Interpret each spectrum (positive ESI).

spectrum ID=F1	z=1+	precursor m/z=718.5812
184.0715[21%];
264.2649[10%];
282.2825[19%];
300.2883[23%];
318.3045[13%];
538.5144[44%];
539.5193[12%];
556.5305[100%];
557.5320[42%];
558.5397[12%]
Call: Lipid HexCer 34:0;O3 (C40H79NO9, [M+H]+); chains and positions are not fixed. Eluted at 722 s.
Annotated peaks: 300.2883 C18H38NO2+; 538.5144 C34H68NO3+; 556.5305 C34H70NO4+

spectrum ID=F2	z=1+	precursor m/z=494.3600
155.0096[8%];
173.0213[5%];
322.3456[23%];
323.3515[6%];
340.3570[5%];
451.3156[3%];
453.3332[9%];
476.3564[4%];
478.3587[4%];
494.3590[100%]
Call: The ion is C25H53NO6P+. Class: Glycerophospholipids. Eluted at 571 s.
Annotated peaks: 155.0096 C3H8O5P+; 173.0213 C3H10O6P+; 322.3456 C22H44N+; 340.3570 C22H46NO+; 451.3156 C23H48O6P+; 453.3332 C23H50O6P+; 494.3590 C25H53NO6P+ precursor

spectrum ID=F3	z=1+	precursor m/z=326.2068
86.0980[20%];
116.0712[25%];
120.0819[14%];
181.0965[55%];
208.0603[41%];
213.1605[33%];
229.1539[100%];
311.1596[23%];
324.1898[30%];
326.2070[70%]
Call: Likely formula C16H27N3O4 ([M+H]+, ion C16H28N3O4+). Class: Polypeptides. Eluted at 145 s.
Possible structures for C16H27N3O4 [M+H]+ (probability): 0.16 Pro-Pro-Ile, CCC(C)C(NC(=O)C1CCCN1C(=O)C1CCCN1)C(=O)O; 0.03 Pro-Pro-Leu, CC(C)CC(NC(=O)C1CCCN1C(=O)C1CCCN1)C(=O)O; 0.81 other
Annotated peaks: 116.0712 C5H10NO2+; 120.0819 C8H10N+; 181.0965 C9H13N2O2+; 213.1605 C11H21N2O2+; 229.1539 C11H21N2O3+; 326.2070 C16H28N3O4+ precursor

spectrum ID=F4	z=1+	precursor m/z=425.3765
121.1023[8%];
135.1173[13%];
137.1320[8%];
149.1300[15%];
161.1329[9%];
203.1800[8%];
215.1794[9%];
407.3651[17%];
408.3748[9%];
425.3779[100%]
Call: The ion is C30H49O+. Eluted at 653 s.
Annotated peaks: 121.1023 C9H13+; 135.1173 C10H15+; 137.1320 C10H17+; 161.1329 C12H17+; 203.1800 C15H23+; 215.1794 C16H23+; 407.3651 C30H47+; 425.3779 C30H49O+ precursor

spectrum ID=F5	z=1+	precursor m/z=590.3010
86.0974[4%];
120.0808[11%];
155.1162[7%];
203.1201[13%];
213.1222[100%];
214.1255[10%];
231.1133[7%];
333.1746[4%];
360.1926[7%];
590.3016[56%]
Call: Likely formula C29H43N5O6S ([M+H]+, ion C29H44N5O6S+). Class: Polypeptides. Eluted at 211 s.
Possible structures for C29H43N5O6S [M+H]+ (probability): 0.20 CSCCC(NC(=O)C(N)C(C)C)C(=O)NC(Cc1ccccc1)C(=O)N1CCCC1C(=O)N1CCCC1C(=O)O (in silico); 0.80 other
Annotated peaks: 86.0974 C5H12N+; 120.0808 C8H10N+; 203.1201 C9H19N2OS+; 213.1222 C10H17N2O3+; 231.1133 C13H15N2O2+; 590.3016 C29H44N5O6S+ precursor

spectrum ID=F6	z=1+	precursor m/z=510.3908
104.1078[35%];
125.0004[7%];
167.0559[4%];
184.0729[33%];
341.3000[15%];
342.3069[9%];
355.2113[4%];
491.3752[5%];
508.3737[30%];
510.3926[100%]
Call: Likely formula C26H56NO6P ([M+H]+, ion C26H57NO6P+). Class: Glycerophospholipids. Eluted at 525 s.
Annotated peaks: 104.1078 C5H14NO+; 125.0004 C2H6O4P+; 184.0729 C5H15NO4P+; 510.3926 C26H57NO6P+ precursor

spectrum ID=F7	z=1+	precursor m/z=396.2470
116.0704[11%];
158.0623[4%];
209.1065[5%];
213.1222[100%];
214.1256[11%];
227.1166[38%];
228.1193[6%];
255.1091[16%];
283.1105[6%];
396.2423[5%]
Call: Likely formula C20H33N3O5 ([M+H]+, ion C20H34N3O5+). Class: Polypeptides. Eluted at 202 s.
Possible structures for C20H33N3O5 [M+H]+ (probability): 0.16 CCCC(=O)NC(C(=O)N1CCCC1C(=O)N1CCCC1C(=O)O)C(C)CC (in silico); 0.84 other
Annotated peaks: 116.0704 C5H10NO2+; 209.1065 C14H13N2+; 213.1222 C10H17N2O3+

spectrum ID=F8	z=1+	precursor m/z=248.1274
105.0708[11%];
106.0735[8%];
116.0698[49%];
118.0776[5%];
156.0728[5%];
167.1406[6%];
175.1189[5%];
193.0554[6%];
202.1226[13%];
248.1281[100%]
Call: Likely formula C14H17NO3 ([M+H]+, ion C14H18NO3+). Class: Carboxylic acids and derivatives. Eluted at 227 s.
Possible structures for C14H17NO3 [M+H]+ (probability): 0.35 1-(3-phenylpropanoyl)pyrrolidine-2-carboxylic acid, O=C(O)C1CCCN1C(=O)CCc1ccccc1; 0.65 other
Annotated peaks: 105.0708 C8H9+; 116.0698 C5H10NO2+; 202.1226 C13H16NO+; 248.1281 C14H18NO3+ precursor

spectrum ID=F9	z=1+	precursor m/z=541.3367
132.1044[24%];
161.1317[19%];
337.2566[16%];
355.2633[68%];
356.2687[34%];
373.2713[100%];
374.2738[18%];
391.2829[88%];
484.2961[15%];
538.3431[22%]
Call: The ion is C29H49O9+. Class: Steroids and steroid derivatives. Eluted at 289 s.
Annotated peaks: 161.1317 C12H17+; 337.2566 C17H37O6+; 373.2713 C24H37O3+; 391.2829 C24H39O4+

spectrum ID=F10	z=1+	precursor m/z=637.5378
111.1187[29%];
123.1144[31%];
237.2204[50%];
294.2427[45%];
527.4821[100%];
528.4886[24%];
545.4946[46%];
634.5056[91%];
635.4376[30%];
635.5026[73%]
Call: The ion is C39H73O6+. Eluted at 777 s.
Annotated peaks: 237.2204 C16H29O+; 527.4821 C36H63O2+; 545.4946 C36H65O3+

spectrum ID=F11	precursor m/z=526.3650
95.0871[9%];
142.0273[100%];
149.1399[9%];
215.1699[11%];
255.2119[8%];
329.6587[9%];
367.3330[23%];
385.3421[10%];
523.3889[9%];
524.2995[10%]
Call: Not annotated. Eluted at 387 s.

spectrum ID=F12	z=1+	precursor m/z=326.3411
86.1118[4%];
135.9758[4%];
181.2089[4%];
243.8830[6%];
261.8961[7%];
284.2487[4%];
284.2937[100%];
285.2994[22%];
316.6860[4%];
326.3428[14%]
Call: The ion is C21H44NO+. Eluted at 698 s.
Annotated peaks: 284.2937 C18H38NO+; 326.3428 C21H44NO+ precursor

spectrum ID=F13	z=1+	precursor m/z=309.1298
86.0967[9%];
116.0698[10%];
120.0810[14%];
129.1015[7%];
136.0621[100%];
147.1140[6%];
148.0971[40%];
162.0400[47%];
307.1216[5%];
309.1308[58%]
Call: Likely formula C12H16N6O4 ([M+H]+, ion C12H17N6O4+). Eluted at 141 s.
Annotated peaks: 86.0967 C5H12N+; 116.0698 C5H10NO2+; 120.0810 C8H10N+; 129.1015 C6H13N2O+; 136.0621 C5H6N5+; 148.0971 C6H14NO3+; 162.0400 C6H4N5O+; 309.1308 C12H17N6O4+ precursor

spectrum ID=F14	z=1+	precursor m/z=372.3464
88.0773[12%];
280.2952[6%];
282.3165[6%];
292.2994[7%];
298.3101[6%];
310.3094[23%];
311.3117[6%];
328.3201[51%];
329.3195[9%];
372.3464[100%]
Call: The ion is C22H46NO3+. Eluted at 496 s.
Annotated peaks: 282.3165 C19H40N+; 292.2994 C20H38N+; 298.3101 C19H40NO+; 310.3094 C20H40NO+; 328.3201 C20H42NO2+; 372.3464 C22H46NO3+ precursor

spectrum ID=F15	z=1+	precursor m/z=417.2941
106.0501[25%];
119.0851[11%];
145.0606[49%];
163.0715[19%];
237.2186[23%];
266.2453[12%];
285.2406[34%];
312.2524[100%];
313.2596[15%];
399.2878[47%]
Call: Likely formula C21H40N2O6 ([M+H]+, ion C21H41N2O6+). Class: Carboxylic acids and derivatives. Eluted at 428 s.
Possible structures for C21H40N2O6 [M+H]+ (probability): 0.20 CCCCCCCCCCCCCC(O)CC(=O)NCC(=O)NC(CO)C(=O)O (in silico); 0.04 CC(C)CCCCCCCCCCC(O)CC(=O)NCC(=O)NC(CO)C(=O)O (in silico); 0.76 other
Annotated peaks: 106.0501 C3H8NO3+; 119.0851 C9H11+; 145.0606 C5H9N2O3+; 163.0715 C5H11N2O4+; 266.2453 C17H32NO+; 285.2406 C17H33O3+; 312.2524 C18H34NO3+; 399.2878 C21H39N2O5+

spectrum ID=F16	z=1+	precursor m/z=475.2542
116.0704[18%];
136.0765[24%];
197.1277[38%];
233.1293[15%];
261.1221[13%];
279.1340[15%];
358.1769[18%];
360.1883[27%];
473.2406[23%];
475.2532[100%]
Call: Likely formula C24H34N4O6 ([M+H]+, ion C24H35N4O6+). Eluted at 139 s.
Possible structures for C24H34N4O6 [M+H]+ (probability): 0.08 CC(C)C(N)C(=O)N1CCCC1C(=O)NC(Cc1ccc(O)cc1)C(=O)N1CCCC1C(=O)O (in silico); 0.04 CC(C)C(NC(=O)C1CCCN1C(=O)C(N)Cc1ccc(O)cc1)C(=O)N1CCCC1C(=O)O (in silico); 0.03 CC(C)C(NC(=O)C1CCCN1)C(=O)NC(Cc1ccc(O)cc1)C(=O)N1CCCC1C(=O)O (in silico); 0.85 other
Annotated peaks: 116.0704 C5H10NO2+; 136.0765 C8H10NO+; 197.1277 C10H17N2O2+; 233.1293 C13H17N2O2+; 261.1221 C14H17N2O3+; 279.1340 C14H19N2O4+; 358.1769 C19H24N3O4+; 360.1883 C19H26N3O4+; 475.2532 C24H35N4O6+ precursor

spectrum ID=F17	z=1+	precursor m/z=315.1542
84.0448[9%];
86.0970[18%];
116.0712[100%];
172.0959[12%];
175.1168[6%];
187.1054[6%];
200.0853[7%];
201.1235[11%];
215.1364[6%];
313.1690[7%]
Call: Likely formula C14H22N2O6 ([M+H]+, ion C14H23N2O6+). Eluted at 140 s.
Possible structures for C14H22N2O6 [M+H]+ (probability): 0.19 CC(C)C(NC(=O)CCC(=O)O)C(=O)N1CCCC1C(=O)O (in silico); 0.81 other
Annotated peaks: 84.0448 C4H6NO+; 86.0970 C5H12N+; 116.0712 C5H10NO2+; 172.0959 C8H14NO3+; 201.1235 C9H17N2O3+

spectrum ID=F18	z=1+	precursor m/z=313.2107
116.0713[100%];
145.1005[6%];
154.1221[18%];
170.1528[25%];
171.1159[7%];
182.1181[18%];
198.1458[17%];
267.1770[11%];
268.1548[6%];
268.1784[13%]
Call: Likely formula C16H28N2O4 ([M+H]+, ion C16H29N2O4+). Class: Carboxylic acids and derivatives. Eluted at 242 s.
Annotated peaks: 116.0713 C5H10NO2+; 145.1005 C11H13+; 154.1221 C9H16NO+; 170.1528 C10H20NO+; 171.1159 C13H15+; 182.1181 C10H16NO2+; 268.1548 C14H22NO4+

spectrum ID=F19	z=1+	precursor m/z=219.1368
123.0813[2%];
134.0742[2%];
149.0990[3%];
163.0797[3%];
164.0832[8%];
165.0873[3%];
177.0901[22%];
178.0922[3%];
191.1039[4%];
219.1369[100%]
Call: The ion is C14H19O2+. Eluted at 188 s.
Annotated peaks: 123.0813 C8H11O+; 177.0901 C11H13O2+; 219.1369 C14H19O2+ precursor

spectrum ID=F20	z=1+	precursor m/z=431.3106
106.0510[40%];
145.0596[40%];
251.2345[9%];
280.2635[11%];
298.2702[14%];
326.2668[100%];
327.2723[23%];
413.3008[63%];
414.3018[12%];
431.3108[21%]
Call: Likely formula C22H42N2O6 ([M+H]+, ion C22H43N2O6+). Class: Carboxylic acids and derivatives. Eluted at 453 s.
Possible structures for C22H42N2O6 [M+H]+ (probability): 0.46 N-3-hydroxy-13-methyl-hexadecanoyl glycyl-serine, CC(C)CCCCCCCCCCCC(O)CC(=O)NCC(=O)NC(CO)C(=O)O; 0.04 CCCCCCCCCCCCCCC(O)CC(=O)NCC(=O)NC(CO)C(=O)O (in silico); 0.50 other
Annotated peaks: 106.0510 C3H8NO3+; 145.0596 C5H9N2O3+; 280.2635 C18H34NO+; 326.2668 C19H36NO3+; 413.3008 C22H41N2O5+; 431.3108 C22H43N2O6+ precursor

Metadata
Organism: Mus musculus
MS platform: maXis
Sample metadata: treatment: high-fat diet; strain: FVB; antibiotics: none; extract: ethanol-water (9:1); method: reverse phase C18, ESI positive, maXis Impact HD; health: NASH driven HCC, TGFbrko; material: feces; time: 5 months
Project: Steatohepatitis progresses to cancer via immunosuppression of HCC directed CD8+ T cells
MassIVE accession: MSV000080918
